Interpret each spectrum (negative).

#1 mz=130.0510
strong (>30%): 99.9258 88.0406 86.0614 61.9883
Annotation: Fragments: 88.0406 C3H6NO2-, 86.0614 C4H8NO-. Composition C5H8NO3-; not identified further. (p = 1.00). It comes off at 5.6 min. Energy setting: 57.

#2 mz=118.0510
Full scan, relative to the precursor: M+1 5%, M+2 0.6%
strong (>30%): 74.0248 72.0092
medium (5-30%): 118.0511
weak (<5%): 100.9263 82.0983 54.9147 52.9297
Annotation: Assigned ions: 74.0248 C2H4NO2-, 72.0092 C2H2NO2-. Composition C4H8NO3-; not identified further. (p = 1.00). It comes off at 8.2 min. Energy setting: 57.

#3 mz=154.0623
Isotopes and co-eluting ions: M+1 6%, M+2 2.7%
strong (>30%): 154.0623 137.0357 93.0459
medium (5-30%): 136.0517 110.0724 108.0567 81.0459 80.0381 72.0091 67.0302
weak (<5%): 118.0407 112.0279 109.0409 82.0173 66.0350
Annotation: Fragment formulas: 137.0357 C6H5N2O2-, 110.0724 C5H8N3-, 93.0459 C5H5N2-, 81.0459 C4H5N2-, 72.0091 C2H2NO2-, 67.0302 C3H3N2-. histidine, C6H9N3O2, [M-H]-, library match (level 2). SMILES NC(Cc1cnc[nH]1)C(=O)O. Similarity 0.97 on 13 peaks. It comes off at 9.5 min. Energy setting: 57.

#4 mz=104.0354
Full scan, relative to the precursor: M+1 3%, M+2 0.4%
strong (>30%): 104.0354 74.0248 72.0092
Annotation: C3H6NO3-; most likely C3H7NO3 as [M-H]-. No structure assigned. (p = 0.96). It comes off at 8.6 min. Energy setting: 57.
Structure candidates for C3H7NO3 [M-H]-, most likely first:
SERINE, NC(CO)C(=O)O: 48%
2,3-dihydroxypropanamide, NC(=O)C(O)CO: 9%
not listed: 43%

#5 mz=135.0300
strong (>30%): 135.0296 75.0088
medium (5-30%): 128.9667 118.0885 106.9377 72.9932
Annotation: Assigned ions: 75.0088 C2H3O3-, 72.9932 C2HO3-. Composition C4H7O5-; not identified further. (p = 1.00). It comes off at 9.6 min. Energy setting: 57.

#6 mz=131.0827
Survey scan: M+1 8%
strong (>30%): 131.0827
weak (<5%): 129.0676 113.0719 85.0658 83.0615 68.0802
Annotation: Peaks explained: 113.0719 C5H9N2O-, 83.0615 C4H7N2-. Composition C5H11N2O2-; not identified further. Class: Carboxylic acids and derivatives. May be an in-source fragment. (p = 1.00). It comes off at 8.8 min. Energy setting: 57.

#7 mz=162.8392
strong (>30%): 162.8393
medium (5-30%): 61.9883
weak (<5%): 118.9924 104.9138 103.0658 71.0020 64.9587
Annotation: No annotation. It comes off at 4.5 min. Energy setting: 57.

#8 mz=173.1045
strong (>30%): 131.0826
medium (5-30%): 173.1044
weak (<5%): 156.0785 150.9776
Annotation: C6H13N4O2-; most likely C6H14N4O2 as [M-H]-. No structure assigned. Class: Carboxylic acids and derivatives. (p = 0.98). It comes off at 9.4 min. Energy setting: 57.
Structure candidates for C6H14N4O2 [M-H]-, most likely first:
Arginine, NC(N)=NCCCC(N)C(=O)O: 48%
3-amino-5-(diaminomethylideneamino)pentanoic acid, N=C(N)NCCC(N)CC(=O)O: 3%
5-(diaminomethylideneamino)-2-hydroxypentanamide, N=C(N)NCCCC(O)C(N)=O (in silico): 3%
not listed: 46%

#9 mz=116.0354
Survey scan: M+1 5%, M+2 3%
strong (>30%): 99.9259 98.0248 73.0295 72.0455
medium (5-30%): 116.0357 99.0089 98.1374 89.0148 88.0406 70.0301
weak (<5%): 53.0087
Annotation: Peaks explained: 99.0089 C4H3O3-, 98.0248 C4H4NO2-, 73.0295 C3H5O2-, 72.0455 C3H6NO-. Composition C4H6NO3-; not identified further. (p = 1.00). It comes off at 4.9 min. Energy setting: 57.

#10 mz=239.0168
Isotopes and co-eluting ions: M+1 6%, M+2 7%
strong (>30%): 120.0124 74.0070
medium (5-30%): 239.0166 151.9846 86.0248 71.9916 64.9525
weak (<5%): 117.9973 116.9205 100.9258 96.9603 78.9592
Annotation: Peaks explained: 151.9846 C3H6NO2S2-, 120.0124 C3H6NO2S-, 86.0248 C3H4NO2-, 74.0070 C2H4NS-, 71.9916 C2H2NS-, 64.9525 HS2-. [M-H]-, C6H12N2O4S2, NC(CSSCC(N)C(=O)O)C(=O)O, Cystine [level 2]. Class: Carboxylic acids and derivatives. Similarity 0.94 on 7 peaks. It comes off at 9.9 min. Energy setting: 57.

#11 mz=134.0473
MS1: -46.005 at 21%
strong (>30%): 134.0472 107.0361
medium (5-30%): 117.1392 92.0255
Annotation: Main product ions: 107.0361 C4H3N4-, 92.0255 C4H2N3-. Composition C5H4N5-; not identified further. (p = 1.00). It comes off at 4.9 min. Energy setting: 57.

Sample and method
Organism listed for the study: Eggerthella lenta
Acquired on: Thermo Q Exactive HF hybrid Orbitrap
Run details: arg group: HR; time point: TP4; material: Bacterial culture supernatant; chromatography: HILIC; ACQUITY UPLC BEH Amide (150 x 2.1mm,1.7um); time: 56
Project: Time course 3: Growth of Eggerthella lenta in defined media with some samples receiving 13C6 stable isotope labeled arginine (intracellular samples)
